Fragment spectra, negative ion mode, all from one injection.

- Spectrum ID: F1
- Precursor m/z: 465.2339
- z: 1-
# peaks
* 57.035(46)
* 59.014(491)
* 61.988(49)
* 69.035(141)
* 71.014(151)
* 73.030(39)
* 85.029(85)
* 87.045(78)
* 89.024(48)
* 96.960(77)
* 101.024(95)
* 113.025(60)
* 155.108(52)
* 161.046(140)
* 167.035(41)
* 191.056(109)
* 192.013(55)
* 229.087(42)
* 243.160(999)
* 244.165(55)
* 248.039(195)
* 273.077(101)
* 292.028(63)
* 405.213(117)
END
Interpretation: Ion C21H37O11-, likely [M+CH3COO]- of C19H34O9; structure open. Confidence 0.98. Energy setting: 27.5.

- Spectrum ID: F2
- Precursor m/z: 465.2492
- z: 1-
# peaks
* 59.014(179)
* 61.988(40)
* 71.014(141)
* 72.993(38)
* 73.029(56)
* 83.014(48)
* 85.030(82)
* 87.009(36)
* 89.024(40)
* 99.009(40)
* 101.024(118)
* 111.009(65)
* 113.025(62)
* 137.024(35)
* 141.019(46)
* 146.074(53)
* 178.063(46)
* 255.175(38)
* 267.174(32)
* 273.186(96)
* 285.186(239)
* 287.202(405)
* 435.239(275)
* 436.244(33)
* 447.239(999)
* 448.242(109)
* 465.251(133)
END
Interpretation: Ion C25H37O8-, likely [M-H]- of C25H38O8; structure open. Confidence 0.97. Energy setting: 27.5.

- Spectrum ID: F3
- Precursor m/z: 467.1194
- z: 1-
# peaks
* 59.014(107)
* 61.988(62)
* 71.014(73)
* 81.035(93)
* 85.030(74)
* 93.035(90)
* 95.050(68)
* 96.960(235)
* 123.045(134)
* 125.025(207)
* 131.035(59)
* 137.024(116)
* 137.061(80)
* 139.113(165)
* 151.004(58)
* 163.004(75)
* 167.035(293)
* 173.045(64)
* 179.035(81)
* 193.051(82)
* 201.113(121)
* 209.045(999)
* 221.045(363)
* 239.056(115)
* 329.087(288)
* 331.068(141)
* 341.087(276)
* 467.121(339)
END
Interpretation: Ion C21H23O12-, likely [M-H]- of C21H24O12; structure open. Confidence 0.98. Energy setting: 27.5.

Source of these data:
Source given for the study: Zanthoxylum armatum
Acquired on: Q Exactive
Title: Reference metabolome of Zanthoxylum armatum, several tissues, redundant spectra removed
